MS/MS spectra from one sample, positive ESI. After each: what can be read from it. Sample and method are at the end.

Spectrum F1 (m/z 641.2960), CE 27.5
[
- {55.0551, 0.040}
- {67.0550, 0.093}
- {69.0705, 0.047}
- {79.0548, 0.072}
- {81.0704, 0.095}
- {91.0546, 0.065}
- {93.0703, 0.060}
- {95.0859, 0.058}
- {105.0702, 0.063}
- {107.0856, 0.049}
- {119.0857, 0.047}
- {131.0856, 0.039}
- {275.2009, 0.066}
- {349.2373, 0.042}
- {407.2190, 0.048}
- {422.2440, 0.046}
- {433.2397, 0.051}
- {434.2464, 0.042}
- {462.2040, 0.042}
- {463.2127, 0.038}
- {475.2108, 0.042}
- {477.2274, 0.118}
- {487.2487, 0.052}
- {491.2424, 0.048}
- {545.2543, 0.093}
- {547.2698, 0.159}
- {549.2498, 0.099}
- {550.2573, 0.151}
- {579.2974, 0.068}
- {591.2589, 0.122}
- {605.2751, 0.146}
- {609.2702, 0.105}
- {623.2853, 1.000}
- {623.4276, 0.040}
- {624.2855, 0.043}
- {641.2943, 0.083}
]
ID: C36H41N4O7+; most likely C36H40N4O7 as [M+H]+. No structure assigned. Likely class: Tetrapyrroles and derivatives.

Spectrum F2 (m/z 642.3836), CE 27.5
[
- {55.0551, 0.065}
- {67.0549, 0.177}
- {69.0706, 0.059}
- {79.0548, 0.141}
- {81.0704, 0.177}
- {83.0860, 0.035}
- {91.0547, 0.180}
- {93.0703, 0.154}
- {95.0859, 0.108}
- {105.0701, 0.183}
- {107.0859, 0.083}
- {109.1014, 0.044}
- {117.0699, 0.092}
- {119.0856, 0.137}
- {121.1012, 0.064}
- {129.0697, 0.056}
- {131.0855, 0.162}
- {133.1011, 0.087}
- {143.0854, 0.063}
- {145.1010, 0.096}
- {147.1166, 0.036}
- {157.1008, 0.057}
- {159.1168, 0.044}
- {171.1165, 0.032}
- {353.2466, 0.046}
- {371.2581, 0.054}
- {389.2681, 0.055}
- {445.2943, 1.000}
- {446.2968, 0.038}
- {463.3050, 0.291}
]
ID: Main product ions: 463.3050 C27H43O6+, 445.2943 C27H41O5+. C33H56NO11+; most likely C33H52O11 as [M+NH4]+. No structure assigned.

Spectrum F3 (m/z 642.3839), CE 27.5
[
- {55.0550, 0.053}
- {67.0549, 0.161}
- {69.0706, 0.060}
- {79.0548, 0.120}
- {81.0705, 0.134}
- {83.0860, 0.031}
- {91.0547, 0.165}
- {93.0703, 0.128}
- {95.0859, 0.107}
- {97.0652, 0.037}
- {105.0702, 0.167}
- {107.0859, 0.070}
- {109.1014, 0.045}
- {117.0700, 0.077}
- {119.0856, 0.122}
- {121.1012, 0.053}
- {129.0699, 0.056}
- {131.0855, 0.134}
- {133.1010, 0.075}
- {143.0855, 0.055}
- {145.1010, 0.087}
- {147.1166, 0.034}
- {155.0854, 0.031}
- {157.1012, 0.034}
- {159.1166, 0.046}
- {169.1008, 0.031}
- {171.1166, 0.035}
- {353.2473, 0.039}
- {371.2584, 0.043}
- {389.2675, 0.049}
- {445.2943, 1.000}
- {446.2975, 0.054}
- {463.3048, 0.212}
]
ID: C33H56NO11+; most likely C33H52O11 as [M+NH4]+. No structure assigned.

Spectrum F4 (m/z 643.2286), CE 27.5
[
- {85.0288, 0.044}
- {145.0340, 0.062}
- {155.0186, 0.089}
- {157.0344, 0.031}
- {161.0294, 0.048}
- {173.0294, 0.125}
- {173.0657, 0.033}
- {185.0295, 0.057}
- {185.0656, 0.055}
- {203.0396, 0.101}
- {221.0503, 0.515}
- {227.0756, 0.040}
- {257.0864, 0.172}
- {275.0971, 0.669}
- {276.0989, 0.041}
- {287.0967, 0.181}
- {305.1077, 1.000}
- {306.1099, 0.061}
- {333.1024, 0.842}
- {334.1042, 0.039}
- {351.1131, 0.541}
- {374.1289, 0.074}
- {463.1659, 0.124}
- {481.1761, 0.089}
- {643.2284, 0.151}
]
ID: Not annotated.

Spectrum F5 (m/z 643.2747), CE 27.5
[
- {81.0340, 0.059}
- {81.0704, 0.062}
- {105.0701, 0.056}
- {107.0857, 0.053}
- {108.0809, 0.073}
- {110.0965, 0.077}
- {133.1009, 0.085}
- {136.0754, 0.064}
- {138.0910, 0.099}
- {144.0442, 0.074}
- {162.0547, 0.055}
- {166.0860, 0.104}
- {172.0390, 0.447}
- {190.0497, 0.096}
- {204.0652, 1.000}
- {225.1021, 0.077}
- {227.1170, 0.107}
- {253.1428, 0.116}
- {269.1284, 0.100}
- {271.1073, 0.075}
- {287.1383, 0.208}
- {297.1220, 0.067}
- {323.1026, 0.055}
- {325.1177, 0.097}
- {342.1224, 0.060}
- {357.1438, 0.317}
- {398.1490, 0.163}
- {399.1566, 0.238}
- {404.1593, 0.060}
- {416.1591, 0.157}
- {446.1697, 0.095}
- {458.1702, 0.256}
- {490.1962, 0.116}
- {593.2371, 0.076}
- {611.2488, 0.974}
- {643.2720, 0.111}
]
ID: Neutral losses: CH4O (methanol) to 611.2488. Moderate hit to Ep-PxB-6, C=CC1=C(C)C(=Cc2[nH]c(C3c4[nH]c(Cc5[nH]c(C=O)c(C)c5CCO)c(C)c4C(=O)C3C(=O)OC)c(CCC(=O)O)c2C)NC1=O; C35H38N4O8 as [M+H]+. The formula is firmer than the structure.

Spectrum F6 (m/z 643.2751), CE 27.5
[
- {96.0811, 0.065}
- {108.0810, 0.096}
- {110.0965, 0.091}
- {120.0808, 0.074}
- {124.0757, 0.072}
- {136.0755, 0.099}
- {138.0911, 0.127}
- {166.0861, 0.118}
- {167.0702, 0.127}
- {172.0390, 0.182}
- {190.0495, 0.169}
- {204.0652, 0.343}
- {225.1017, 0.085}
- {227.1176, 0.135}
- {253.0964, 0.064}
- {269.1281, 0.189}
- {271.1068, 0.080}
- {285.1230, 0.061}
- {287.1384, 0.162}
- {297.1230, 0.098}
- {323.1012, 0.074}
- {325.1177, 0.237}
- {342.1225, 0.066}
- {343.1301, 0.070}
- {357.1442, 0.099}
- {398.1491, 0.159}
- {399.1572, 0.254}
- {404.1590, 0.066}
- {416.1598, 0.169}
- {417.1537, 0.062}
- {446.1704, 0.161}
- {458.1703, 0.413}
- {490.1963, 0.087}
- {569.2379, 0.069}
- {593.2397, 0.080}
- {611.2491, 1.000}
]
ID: Fragment formulas: 611.2491 C34H35N4O7+, 458.1703 C26H24N3O5+, 325.1177 C18H17N2O4+, 204.0652 C11H10NO3+. Formula C35H38N4O8, ion [M+H]+. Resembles Ep-PxB-6 (C=CC1=C(C)C(=Cc2[nH]c(C3c4[nH]c(Cc5[nH]c(C=O)c(C)c5CCO)c(C)c4C(=O)C3C(=O)OC)c(CCC(=O)O)c2C)NC1=O) but not peak for peak; possibly an isomer.

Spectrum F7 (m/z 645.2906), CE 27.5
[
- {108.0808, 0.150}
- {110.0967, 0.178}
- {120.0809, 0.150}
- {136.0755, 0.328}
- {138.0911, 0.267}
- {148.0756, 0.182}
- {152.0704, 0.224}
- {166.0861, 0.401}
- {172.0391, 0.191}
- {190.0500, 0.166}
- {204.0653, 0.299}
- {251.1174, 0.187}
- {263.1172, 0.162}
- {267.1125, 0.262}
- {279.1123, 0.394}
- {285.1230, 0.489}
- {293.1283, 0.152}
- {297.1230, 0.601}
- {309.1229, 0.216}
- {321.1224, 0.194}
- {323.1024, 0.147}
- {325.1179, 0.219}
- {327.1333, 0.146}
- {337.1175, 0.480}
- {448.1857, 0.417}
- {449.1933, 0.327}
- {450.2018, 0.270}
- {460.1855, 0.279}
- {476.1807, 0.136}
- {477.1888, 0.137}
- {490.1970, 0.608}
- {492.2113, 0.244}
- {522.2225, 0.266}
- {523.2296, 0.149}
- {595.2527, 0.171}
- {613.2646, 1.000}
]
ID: Assigned ions: 613.2646 C34H37N4O7+, 490.1970 C27H28N3O6+. C35H41N4O8+; most likely C35H40N4O8 as [M+H]+. No structure assigned. Likely class: Tetrapyrroles and derivatives.
Possible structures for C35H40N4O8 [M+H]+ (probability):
C=CC1=C(C)C(Cc2[nH]c(C3c4[nH]c(Cc5[nH]c(C=O)c(C)c5CCO)c(C)c4C(=O)C3C(=O)OC)c(CCC(=O)O)c2C)NC1=O 43%
other 57%

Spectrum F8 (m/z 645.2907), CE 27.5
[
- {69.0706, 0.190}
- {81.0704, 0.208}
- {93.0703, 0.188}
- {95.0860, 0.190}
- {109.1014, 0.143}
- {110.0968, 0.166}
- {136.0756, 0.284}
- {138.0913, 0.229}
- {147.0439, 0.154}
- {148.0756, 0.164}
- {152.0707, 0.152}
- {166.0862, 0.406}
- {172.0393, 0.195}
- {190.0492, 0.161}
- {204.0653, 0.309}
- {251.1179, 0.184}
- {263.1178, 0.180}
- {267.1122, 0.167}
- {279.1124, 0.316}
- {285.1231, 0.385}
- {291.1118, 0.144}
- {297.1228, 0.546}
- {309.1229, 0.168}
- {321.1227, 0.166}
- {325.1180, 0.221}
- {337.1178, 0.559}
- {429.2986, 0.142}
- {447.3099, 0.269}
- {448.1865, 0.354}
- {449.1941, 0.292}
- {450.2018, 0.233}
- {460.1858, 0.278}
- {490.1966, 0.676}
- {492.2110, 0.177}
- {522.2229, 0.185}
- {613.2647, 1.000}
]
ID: C35H41N4O8+; most likely C35H40N4O8 as [M+H]+. No structure assigned. Likely class: Tetrapyrroles and derivatives.
Possible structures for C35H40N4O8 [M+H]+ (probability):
C=CC1=C(C)C(Cc2[nH]c(C3c4[nH]c(Cc5[nH]c(C=O)c(C)c5CCO)c(C)c4C(=O)C3C(=O)OC)c(CCC(=O)O)c2C)NC1=O 30%
other 70%

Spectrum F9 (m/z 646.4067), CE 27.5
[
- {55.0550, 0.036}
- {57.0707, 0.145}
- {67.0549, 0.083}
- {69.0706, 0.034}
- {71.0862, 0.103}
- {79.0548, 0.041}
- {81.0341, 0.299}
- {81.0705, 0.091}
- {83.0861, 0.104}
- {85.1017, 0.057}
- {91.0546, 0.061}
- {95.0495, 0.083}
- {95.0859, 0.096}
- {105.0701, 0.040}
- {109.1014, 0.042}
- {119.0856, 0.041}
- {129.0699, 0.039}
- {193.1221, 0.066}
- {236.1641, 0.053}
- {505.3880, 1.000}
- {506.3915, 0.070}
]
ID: Ion formula C33H61NO9P+; adduct and structure open. Likely class: Glycerophospholipids.

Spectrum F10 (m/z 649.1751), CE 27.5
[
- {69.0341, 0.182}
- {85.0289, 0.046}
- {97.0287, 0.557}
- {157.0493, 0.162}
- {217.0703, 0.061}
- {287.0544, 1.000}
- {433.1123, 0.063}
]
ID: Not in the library, but it fragments like a known compound (CC(=O)OC1C(C)OC(Oc2c(-c3ccc(O)cc3)oc3cc(OC4OC(C)C(O)C(O)C4O)cc(O)c3c2=O)C(O)C1O) offset by +27.9949 = +CO. That gives C30H32O16 ([M+H]+). Treat the relationship as a lead only.

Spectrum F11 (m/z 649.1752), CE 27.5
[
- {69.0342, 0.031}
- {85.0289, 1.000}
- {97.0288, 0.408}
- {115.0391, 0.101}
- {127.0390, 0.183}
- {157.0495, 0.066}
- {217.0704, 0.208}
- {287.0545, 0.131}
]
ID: Fragment formulas: 97.0288 C5H5O2+, 85.0289 C4H5O2+. Formula C30H32O16 ([M+H]+), rings plus double bonds: 15. No structure assigned.

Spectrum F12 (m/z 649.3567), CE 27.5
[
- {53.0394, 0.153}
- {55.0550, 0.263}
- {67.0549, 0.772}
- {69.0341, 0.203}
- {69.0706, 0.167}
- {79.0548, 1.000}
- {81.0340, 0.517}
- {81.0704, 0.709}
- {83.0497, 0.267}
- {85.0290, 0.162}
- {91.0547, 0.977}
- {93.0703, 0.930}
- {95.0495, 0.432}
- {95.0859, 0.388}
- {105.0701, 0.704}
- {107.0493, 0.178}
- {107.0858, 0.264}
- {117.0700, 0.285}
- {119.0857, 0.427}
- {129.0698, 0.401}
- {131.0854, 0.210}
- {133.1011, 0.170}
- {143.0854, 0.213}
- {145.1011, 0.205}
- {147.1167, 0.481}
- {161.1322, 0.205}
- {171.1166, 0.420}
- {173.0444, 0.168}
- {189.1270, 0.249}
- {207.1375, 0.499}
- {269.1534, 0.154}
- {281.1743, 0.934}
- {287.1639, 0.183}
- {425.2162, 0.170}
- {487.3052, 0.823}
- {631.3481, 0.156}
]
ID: Ion formula C35H53O11+; adduct and structure open.
